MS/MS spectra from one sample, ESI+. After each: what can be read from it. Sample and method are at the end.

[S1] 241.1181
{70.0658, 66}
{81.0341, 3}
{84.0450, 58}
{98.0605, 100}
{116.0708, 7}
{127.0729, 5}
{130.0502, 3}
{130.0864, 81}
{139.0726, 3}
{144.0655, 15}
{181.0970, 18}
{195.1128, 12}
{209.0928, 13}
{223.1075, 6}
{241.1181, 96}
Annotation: Composition C11H17N2O4+; not identified further. Likely class: Carboxylic acids and derivatives. Estimated probability 1.00. RT = 3.2 min.
Possible structures for C11H16N2O4 [M+H]+ (probability): COC(=O)C1CCCN1C(=O)C1CCC(=O)N1 (in silico), p=13%; other, p=87%

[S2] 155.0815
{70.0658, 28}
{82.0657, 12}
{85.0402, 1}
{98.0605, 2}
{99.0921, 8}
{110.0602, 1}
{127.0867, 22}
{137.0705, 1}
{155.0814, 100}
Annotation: Cyclo-prolylglycine, O=C1NCC(=O)N2CCCC12 or a close isomer (C7H10N2O2, [M+H]+). Likely class: Carboxylic acids and derivatives. Estimated probability 0.92. RT = 3.2 min.
Possible structures for C7H10N2O2 [M+H]+ (probability): Cyclo-prolylglycine, O=C1NCC(=O)N2CCCC12, p=92%; other, p=8%

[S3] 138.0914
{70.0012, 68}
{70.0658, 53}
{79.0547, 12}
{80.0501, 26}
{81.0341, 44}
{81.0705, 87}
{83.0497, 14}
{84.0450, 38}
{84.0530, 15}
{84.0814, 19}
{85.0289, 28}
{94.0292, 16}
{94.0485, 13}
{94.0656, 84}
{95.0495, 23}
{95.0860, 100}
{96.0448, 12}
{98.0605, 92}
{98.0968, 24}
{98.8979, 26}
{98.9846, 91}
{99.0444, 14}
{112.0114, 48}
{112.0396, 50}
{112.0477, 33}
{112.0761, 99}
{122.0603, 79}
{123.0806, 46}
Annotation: Main product ions: 112.0761 C6H10NO+, 98.0605 C5H8NO+, 95.0860 C7H11+, 81.0705 C6H9+. Composition C8H12NO+; not identified further. Estimated probability 0.96. RT = 3.2 min

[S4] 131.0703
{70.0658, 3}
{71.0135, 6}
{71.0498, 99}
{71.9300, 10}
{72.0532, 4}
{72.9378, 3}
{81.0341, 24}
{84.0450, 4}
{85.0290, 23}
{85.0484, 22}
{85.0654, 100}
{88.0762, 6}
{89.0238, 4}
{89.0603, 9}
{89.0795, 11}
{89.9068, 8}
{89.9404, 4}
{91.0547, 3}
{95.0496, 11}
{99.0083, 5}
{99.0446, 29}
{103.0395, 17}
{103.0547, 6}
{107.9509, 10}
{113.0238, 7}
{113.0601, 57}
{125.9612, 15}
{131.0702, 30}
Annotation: Likely formula C6H10O3 ([M+H]+, ion C6H11O3+). Estimated probability 0.92. RT = 3.4 min

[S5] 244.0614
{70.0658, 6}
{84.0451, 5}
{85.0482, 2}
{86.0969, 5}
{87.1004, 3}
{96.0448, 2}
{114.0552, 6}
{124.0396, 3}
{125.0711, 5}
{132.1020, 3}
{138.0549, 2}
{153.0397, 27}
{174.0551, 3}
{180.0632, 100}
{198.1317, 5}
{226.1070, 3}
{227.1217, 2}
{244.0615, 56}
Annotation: Likely formula C8H15NO4S ([M+Na]+, ion C8H15NNaO4S+). Likely class: Carboxylic acids and derivatives. This ion alone may not settle the call. Estimated probability 0.92. RT = 3.4 min

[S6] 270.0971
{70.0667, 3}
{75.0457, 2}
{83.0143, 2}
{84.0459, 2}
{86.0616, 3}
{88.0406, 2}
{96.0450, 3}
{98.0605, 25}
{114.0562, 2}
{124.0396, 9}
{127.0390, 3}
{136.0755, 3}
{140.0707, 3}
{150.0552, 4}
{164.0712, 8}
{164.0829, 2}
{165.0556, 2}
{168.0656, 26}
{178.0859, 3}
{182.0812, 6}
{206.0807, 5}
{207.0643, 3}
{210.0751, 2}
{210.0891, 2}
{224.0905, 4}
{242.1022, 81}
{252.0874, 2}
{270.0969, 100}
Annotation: Assigned ions: 242.1022 C11H16NO5+, 168.0656 C8H10NO3+, 124.0396 C6H6NO2+, 98.0605 C5H8NO+. Likely formula C12H15NO6 ([M+H]+, ion C12H16NO6+). Estimated probability 0.84. RT = 3.4 min

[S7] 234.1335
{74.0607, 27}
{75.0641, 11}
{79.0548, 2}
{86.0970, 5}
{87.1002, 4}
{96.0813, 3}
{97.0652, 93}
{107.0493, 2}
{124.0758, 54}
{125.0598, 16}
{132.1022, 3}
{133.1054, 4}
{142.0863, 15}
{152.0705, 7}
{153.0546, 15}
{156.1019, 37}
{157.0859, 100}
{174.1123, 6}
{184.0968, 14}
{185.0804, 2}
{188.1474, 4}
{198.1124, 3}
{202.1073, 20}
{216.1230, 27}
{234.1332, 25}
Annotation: Likely formula C10H19NO5 ([M+H]+, ion C10H20NO5+). Estimated probability 0.84. RT = 3.6 min

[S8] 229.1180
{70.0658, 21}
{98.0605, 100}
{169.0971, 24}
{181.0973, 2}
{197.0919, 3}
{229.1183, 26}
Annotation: Peaks explained: 169.0971 C8H13N2O2+, 98.0605 C5H8NO+, 70.0658 C4H8N+. Likely formula C10H16N2O4 ([M+H]+, ion C10H17N2O4+). Likely class: Carboxylic acids and derivatives. Estimated probability 0.98. RT = 3.6 min.
Possible structures for C10H16N2O4 [M+H]+ (probability): methyl 2-[[2-(2-oxopyrrolidin-1-yl)acetyl]amino]propanoate, COC(=O)C(C)NC(=O)CN1CCCC1=O, p=8%; COC(=O)C(C)NC(=O)C1CCCN1C=O (in silico), p=5%; other, p=87%

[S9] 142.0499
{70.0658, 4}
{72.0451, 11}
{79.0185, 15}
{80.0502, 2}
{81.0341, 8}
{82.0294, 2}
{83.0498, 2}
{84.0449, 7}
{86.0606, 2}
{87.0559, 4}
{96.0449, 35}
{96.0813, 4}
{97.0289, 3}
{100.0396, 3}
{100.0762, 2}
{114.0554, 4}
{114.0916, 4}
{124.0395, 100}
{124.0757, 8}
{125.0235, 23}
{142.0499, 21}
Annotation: Composition C6H8NO3+; not identified further. Estimated probability 0.98. RT = 3.6 min

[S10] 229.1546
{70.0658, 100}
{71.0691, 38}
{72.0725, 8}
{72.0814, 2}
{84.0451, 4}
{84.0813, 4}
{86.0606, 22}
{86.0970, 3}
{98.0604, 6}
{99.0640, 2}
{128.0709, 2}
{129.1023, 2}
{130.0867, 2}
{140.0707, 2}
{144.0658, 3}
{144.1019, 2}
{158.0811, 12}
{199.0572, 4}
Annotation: Assigned ions: 86.0606 C4H8NO+, 70.0658 C4H8N+. Composition C11H21N2O3+; not identified further. Estimated probability 0.94. RT = 3.8 min

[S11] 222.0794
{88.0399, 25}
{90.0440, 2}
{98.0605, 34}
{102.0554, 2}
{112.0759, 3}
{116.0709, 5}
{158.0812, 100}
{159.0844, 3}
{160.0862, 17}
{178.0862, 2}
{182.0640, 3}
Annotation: Fragment formulas: 158.0812 C7H12NO3+, 98.0605 C5H8NO+. Likely formula C8H15NO4S ([M+H]+, ion C8H16NO4S+). Likely class: Carboxylic acids and derivatives. Estimated probability 0.97. RT = 3.8 min

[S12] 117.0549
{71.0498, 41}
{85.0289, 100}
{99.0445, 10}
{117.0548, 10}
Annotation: Likely formula C5H8O3 ([M+H]+, ion C5H9O3+). Estimated probability 0.93. RT = 3.8 min.
Possible structures for C5H8O3 [M+H]+ (probability): Methyl acetoacetate, COC(=O)CC(C)=O, p=41%; 3-methoxy-2-methylprop-2-enoic acid, COC=C(C)C(=O)O, p=7%; 4-methoxybut-3-enoic acid, COC=CCC(=O)O, p=4%; other, p=48%

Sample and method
MS platform: Q Exactive
Extract: methanol
Run type: medium control
Study: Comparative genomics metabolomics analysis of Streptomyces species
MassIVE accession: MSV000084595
